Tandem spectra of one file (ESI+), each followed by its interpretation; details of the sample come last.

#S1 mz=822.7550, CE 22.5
**Dominant [>33%]** 549.488 [C35H65O4+] 551.503 [C35H67O4+]
**Intermediate [8-33%]** 313.273 [C19H37O3+] 521.456 [C33H61O4+] 523.472 [C33H63O4+] 577.519 [C37H69O4+]
**Minor [<8%]** 57.070 [C4H9+] 61.054 67.054 69.070 71.086 [C5H11+] 81.070 [C6H9+] 83.085 [C6H11+] 85.101 95.085 [C7H11+] 97.101 109.101 [C8H13+] 111.080 111.117 121.101 [C9H13+] 123.117 [C9H15+] 125.132 135.117 137.133 149.133 211.206 219.211 [C16H27+] 237.221 [C16H29O+] 239.237 [C16H31O+] 265.252 285.242 341.305 550.492 552.507 579.538
Assignment: triacylglycerol; TG 48:1; C51H96O6; [M+NH4]+. Retention time: 14.3 min.

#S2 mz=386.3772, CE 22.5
**Dominant [>33%]** 369.352 [C27H45+ (NH3 lost)]
**Intermediate [8-33%]** 147.117 [C11H15+] 161.132 [C12H17+]
**Minor [<8%]** 57.070 71.086 81.070 83.086 85.102 95.086 109.101 111.117 121.102 135.117 [C10H15+] 149.133 151.148 175.148 [C13H19+] 189.165 203.180 215.180 [C16H23+] 219.210 233.228 243.211 [C18H27+] 247.241 257.226 259.244 273.259 287.275 316.126 369.400
Assignment: Composition C27H48N+; not identified further. Estimated probability 1.00. Retention time: 14.3 min.

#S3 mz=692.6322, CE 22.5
**Dominant [>33%]** 369.351 [C27H45+]
**Intermediate [8-33%]** 161.133 [C12H17+]
**Minor [<8%]** 91.858 109.101 135.117 [C10H15+] 147.117 [C11H15+] 149.132 175.149 [C13H19+] 201.162 215.180 227.944 235.807 243.213 369.385
Assignment: Level 3: CE 20:3 | C47H78O2 | [M+NH4]+. Retention time: 14.3 min.

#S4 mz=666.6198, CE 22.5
**Dominant [>33%]** 369.351 [C27H45+]
**Intermediate [8-33%]** 147.117 [C11H15+] 161.133 [C12H17+]
**Minor [<8%]** 50.956 50.973 71.086 81.070 95.086 111.117 121.101 123.117 135.117 [C10H15+] 149.133 175.149 179.179 189.163 203.181 215.179 229.054 243.211 [C18H27+] 257.226 259.243 264.920 283.127 287.274 369.303 369.398 536.733
Assignment: Lipid: CE 18:2 (C45H76O2, [M+NH4]+). The chain is known only by its carbons and double bonds. Retention time: 14.3 min.

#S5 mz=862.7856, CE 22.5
**Dominant [>33%]** 563.503 [C36H67O4+]
**Intermediate [8-33%]** 549.488 [C35H65O4+] 575.503 [C37H67O4+] 577.519 [C37H69O4+] 589.519 [C38H69O4+] 591.534 [C38H71O4+] 603.534 [C39H71O4+]
**Minor [<8%]** 63.945 67.054 69.070 71.086 81.070 [C6H9+] 83.085 [C6H11+] 85.101 95.085 [C7H11+] 97.101 109.101 [C8H13+] 111.117 121.101 123.117 135.117 137.133 149.133 151.148 237.221 239.236 247.242 265.252 [C18H33O+] 313.274 327.290 339.289 565.520 617.550 [C40H73O4+]
Assignment: triacylglycerol; TG 51:2; C54H100O6; [M+NH4]+. Only the total of carbons and double bonds is known. Retention time: 14.4 min.

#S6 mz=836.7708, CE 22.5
**Dominant [>33%]** 537.488 [C34H65O4+] 563.503 [C36H67O4+] 577.519 [C37H69O4+]
**Intermediate [8-33%]** 95.085 [C7H11+] 549.488 [C35H65O4+] 551.503 [C35H67O4+] 565.519 [C36H69O4+] 591.534 [C38H71O4+]
**Minor [<8%]** 61.054 67.054 69.070 71.086 [C5H11+] 81.070 [C6H9+] 83.085 [C6H11+] 85.101 97.101 109.101 [C8H13+] 111.117 121.101 123.117 125.132 135.117 137.132 149.132 151.148 211.205 225.221 237.220 239.237 [C16H31O+] 251.237 265.252 313.274 [C19H37O3+] 327.290 523.472 [C33H63O4+] 535.472 [C34H63O4+] 564.507
Assignment: Lipid: TG 49:1 (C52H98O6, [M+NH4]+). Only the total of carbons and double bonds is known. Retention time: 14.4 min.

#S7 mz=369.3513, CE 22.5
**Dominant [>33%]** 369.351 [C27H45+ precursor]
**Intermediate [8-33%]** 81.070 [C6H9+] 135.117 [C10H15+] 147.117 [C11H15+] 149.133 [C11H17+] 161.132 [C12H17+] 175.148 [C13H19+]
**Minor [<8%]** 57.070 [C4H9+] 71.085 [C5H11+] 83.085 [C6H11+] 95.085 [C7H11+] 97.101 [C7H13+] 107.085 [C8H11+] 109.101 [C8H13+] 111.117 [C8H15+] 121.101 [C9H13+] 123.117 [C9H15+] 125.132 [C9H17+] 133.101 [C10H13+] 151.148 [C11H19+] 163.148 [C12H19+] 189.164 [C14H21+] 201.164 [C15H21+] 203.179 [C15H23+] 205.195 [C15H25+] 215.180 [C16H23+] 217.196 [C16H25+] 219.210 [C16H27+] 229.195 [C17H25+] 233.226 [C17H29+] 243.211 [C18H27+] 247.242 [C18H31+] 257.227 [C19H29+] 259.242 [C19H31+] 273.257 [C20H33+ (C7H12 lost)] 287.273 [C21H35+ (C6H10 lost)]
Assignment: Composition C27H45+; not identified further. Class: Steroids and steroid derivatives. Possibly formed in the source. Estimated probability 1.00. Retention time: 14.4 min.

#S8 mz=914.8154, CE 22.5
**Dominant [>33%]** 615.534 [C40H71O4+]
**Intermediate [8-33%]** 81.070 [C6H9+] 95.085 [C7H11+] 265.251 [C18H33O+] 589.518 [C38H69O4+] 591.535 [C38H71O4+] 601.519 [C39H69O4+] 603.536 [C39H71O4+] 617.551 [C40H73O4+] 629.550 [C41H73O4+]
**Minor [<8%]** 67.054 69.070 83.085 [C6H11+] 93.070 97.101 [C7H13+] 107.086 109.101 [C8H13+] 111.117 121.101 123.117 135.117 137.133 147.117 149.132 151.148 165.163 259.243 263.237 339.290 [C21H39O3+] 575.500 [C37H67O4+] 587.502 617.648 627.534 643.570 739.343 851.863
Assignment: [M+NH4]+ of TG 55:4, C58H104O6 (rule-based lipid annotation). Sum composition; the individual chains are not resolved. Retention time: 14.4 min.

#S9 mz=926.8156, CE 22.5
**Dominant [>33%]** 339.289 [C21H39O3+] 603.535 [C39H71O4+] 627.534 [C41H71O4+]
**Intermediate [8-33%]** 67.054 [C5H7+] 81.070 [C6H9+] 83.086 [C6H11+] 95.086 [C7H11+] 107.085 [C8H11+] 109.101 [C8H13+] 121.101 [C9H13+] 135.117 [C10H15+] 205.195 [C15H25+] 265.252 [C18H33O+] 271.242 [C20H31+] 289.253 [C20H33O+] 551.503 [C35H67O4+] 577.519 [C37H69O4+] 653.550 [C43H73O4+]
**Minor [<8%]** 67.060 69.070 [C5H9+] 71.086 [C5H11+] 85.101 [C6H13+] 93.070 [C7H9+] 97.101 [C7H13+] 119.086 [C9H11+] 123.117 [C9H15+] 131.085 [C10H11+] 133.101 [C10H13+] 149.132 [C11H17+] 159.117 [C12H15+] 173.133 [C13H17+] 247.242 [C18H31+] 313.274 [C19H37O3+] 601.521 [C39H69O4+] 625.518 [C41H69O4+] 629.551 [C41H73O4+]
Assignment: [M+NH4]+ of TG 56:5, C59H104O6 (rule-based lipid annotation). Sum composition; the individual chains are not resolved. Retention time: 14.5 min.

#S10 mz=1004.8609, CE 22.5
**Dominant [>33%]** 575.503 [C37H67O4+] 705.577
**Intermediate [8-33%]** 81.070 [C6H9+] 86.998 91.054 [C7H7+] 91.997 [CH2NO4+] 95.085 [C7H11+] 121.101 [C9H13+] 135.117 [C10H15+] 142.109 450.835 603.535 [C39H71O4+] 707.170 733.610 [C49H81O4+] 744.404 782.955 794.070 914.606
Assignment: Lipid: TG 62:8 (C65H110O6, [M+NH4]+). Only the total of carbons and double bonds is known. Retention time: 14.5 min.

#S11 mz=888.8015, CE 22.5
**Dominant [>33%]** 577.519 [C37H69O4+] 589.519 [C38H69O4+] 591.534 [C38H71O4+] 603.534 [C39H71O4+] 615.534 [C40H71O4+]
**Intermediate [8-33%]** 81.070 [C6H9+] 95.085 [C7H11+] 313.273 [C19H37O3+] 339.289 [C21H39O3+] 563.503 [C36H67O4+] 575.503 [C37H67O4+] 601.520 [C39H69O4+] 617.550 [C40H73O4+]
**Minor [<8%]** 67.054 [C5H7+] 69.070 [C5H9+] 71.086 [C5H11+] 83.086 [C6H11+] 85.101 97.101 [C7H13+] 109.101 [C8H13+] 111.117 121.101 [C9H13+] 123.117 [C9H15+] 135.117 [C10H15+] 137.133 149.132 239.236 247.242 251.237 259.242 263.237 265.251 [C18H33O+] 277.251 325.275 565.517 587.503 [C38H67O4+]
Assignment: Lipid: TG 53:3 (C56H102O6, [M+NH4]+). Sum composition; the individual chains are not resolved. Retention time: 14.5 min.

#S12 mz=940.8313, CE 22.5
**Dominant [>33%]** 603.535 [C39H71O4+] 641.550 [C42H73O4+]
**Intermediate [8-33%]** 95.086 [C7H11+] 121.101 [C9H13+] 617.546 627.534 [C41H71O4+]
**Minor [<8%]** 74.992 75.074 81.070 [C6H9+] 83.086 [C6H11+] 85.101 97.101 [C7H13+] 107.086 [C8H11+] 109.101 123.116 135.117 147.117 163.149 181.024 205.194 265.254 [C18H33O+] 289.254 339.289 [C21H39O3+] 408.150 489.296 565.514 589.675 595.547 [C41H71O2+] 601.522 [C39H69O4+] 615.532 [C40H71O4+] 629.548 [C41H73O4+] 643.561 667.566 [C44H75O4+] 776.590
Assignment: [M+NH4]+ of TG 57:5, C60H106O6 (rule-based lipid annotation). Retention time: 14.5 min.

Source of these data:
Organism: Homo sapiens
Mass spectrometer: Thermo Q Exactive Orbitrap
Study design: Monophasic lipid extraction was characterised in HepG2 cancer cells. Cells were treated with a desaturase inhibitor for 24 h and compared with untreated controls to see changes in lipid families.
This injection: treatment: desaturase inhibitor; strain: HepG2; time: 24 h; material: HepG2 cells; method: Reversed phase; Acquity CSH C18 (100 x 2.1mm, 1.7um)
Dataset: Monophasic lipidomics extraction in cancer cell line
